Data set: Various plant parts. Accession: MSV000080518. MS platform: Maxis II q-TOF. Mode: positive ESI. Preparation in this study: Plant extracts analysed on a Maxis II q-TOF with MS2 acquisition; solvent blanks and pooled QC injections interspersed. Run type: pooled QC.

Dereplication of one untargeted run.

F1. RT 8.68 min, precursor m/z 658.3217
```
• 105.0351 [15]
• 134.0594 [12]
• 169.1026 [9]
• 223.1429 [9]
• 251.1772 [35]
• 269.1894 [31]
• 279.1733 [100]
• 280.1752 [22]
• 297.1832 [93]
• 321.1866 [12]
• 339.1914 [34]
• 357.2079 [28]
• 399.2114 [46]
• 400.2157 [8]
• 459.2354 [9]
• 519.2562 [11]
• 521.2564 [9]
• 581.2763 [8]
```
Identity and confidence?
Fragments: 399.2114 C24H31O5+, 297.1832 C20H25O2+, 279.1733 C20H23O+, 251.1772 C19H23+. The ion is C35H48NO11+. Confidence 0.98.

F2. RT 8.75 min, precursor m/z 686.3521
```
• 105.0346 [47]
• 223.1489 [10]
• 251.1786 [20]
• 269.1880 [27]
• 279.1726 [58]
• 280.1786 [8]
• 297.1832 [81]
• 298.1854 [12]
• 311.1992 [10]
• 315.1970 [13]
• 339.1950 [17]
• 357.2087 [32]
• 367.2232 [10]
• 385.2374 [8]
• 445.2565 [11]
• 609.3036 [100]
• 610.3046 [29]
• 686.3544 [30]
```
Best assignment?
Peaks explained: 609.3036 C35H45O9+, 297.1832 C20H25O2+, 279.1726 C20H23O+, 269.1880 C19H25O+, 251.1786 C19H23+, 105.0346 C7H5O+. C37H52NO11+; most likely C37H48O11 as [M+NH4]+. No structure assigned. Confidence 0.96.

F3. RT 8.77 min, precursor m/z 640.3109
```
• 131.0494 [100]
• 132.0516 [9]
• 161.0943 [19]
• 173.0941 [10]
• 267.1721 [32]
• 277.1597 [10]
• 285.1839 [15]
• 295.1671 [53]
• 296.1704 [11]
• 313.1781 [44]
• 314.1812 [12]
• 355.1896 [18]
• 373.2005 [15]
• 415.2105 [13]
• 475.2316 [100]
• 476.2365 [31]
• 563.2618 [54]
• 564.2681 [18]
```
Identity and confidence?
Fragment formulas: 563.2618 C33H39O8+, 475.2316 C26H35O8+, 131.0494 C9H7O+. C35H46NO10+; most likely C35H42O10 as [M+NH4]+. No structure assigned. Confidence 0.98.

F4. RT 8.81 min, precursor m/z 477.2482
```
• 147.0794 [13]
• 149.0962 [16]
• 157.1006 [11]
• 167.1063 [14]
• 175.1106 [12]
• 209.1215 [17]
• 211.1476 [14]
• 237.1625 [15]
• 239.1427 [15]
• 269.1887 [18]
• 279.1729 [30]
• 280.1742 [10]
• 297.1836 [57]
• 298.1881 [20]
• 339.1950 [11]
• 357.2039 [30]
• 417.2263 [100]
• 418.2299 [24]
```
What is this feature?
Main product ions: 417.2263 C24H33O6+, 297.1836 C20H25O2+. C26H37O8+; most likely C26H36O8 as [M+H]+. No structure assigned. Confidence 0.99.

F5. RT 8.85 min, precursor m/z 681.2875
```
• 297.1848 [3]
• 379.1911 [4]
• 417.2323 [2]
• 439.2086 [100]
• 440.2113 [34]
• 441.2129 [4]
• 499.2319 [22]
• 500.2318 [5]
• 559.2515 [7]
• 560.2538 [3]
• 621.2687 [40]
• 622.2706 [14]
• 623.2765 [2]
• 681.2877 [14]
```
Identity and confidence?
C35H46NaO12+; most likely C35H46O12 as [M+Na]+. No structure assigned. Confidence 0.97.
Chance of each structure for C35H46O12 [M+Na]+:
- CC(=O)OC1CC(C)(O)CC2C1(OC(C)=O)CC1(C)C(OC(C)=O)C3C(OC(=O)c4ccccc4)C(C)CC3(O)C(OC(C)=O)C21C 0.07
- CC(=O)OC1C2C(OC(=O)c3ccccc3)C(C)CC2(O)C(OC(C)=O)C2(C)C3CC(C)(OC(C)=O)CC(O)C3(OC(C)=O)CC12C 0.04
- other 0.89

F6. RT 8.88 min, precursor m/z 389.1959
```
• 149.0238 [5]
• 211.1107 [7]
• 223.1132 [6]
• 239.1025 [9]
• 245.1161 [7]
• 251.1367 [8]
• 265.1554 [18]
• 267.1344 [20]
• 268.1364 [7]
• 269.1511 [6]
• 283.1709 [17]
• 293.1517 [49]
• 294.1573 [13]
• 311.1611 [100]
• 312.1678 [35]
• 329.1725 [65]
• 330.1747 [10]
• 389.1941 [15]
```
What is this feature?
Main product ions: 329.1725 C20H25O4+, 311.1611 C20H23O3+, 293.1517 C20H21O2+, 283.1709 C19H23O2+, 267.1344 C18H19O2+, 265.1554 C19H21O+. C22H29O6+; most likely C22H28O6 as [M+H]+. No structure assigned. Confidence 0.91.

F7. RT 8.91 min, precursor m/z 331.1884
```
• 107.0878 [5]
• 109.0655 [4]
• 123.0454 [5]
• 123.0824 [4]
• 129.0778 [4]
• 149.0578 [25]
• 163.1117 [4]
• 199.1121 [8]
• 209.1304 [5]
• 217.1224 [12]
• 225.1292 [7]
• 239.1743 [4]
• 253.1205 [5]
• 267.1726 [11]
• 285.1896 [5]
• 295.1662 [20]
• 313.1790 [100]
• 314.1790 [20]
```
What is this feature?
Main product ions: 313.1790 C20H25O3+, 295.1662 C20H23O2+, 149.0578 C9H9O2+. Best ion formula, uncertain: C20H27O4+. Confidence 0.83.

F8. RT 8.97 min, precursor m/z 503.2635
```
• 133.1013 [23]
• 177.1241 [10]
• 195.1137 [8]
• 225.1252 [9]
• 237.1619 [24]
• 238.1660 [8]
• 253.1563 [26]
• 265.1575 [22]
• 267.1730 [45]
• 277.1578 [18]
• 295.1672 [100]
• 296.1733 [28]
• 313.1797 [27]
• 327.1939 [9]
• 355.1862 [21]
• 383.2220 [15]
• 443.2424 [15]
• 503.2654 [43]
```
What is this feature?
Fragment formulas: 313.1797 C20H25O3+, 295.1672 C20H23O2+, 267.1730 C19H23O+, 253.1563 C18H21O+, 237.1619 C18H21+, 133.1013 C10H13+. The ion is C28H39O8+. Class: Prenol lipids. Confidence 0.97.
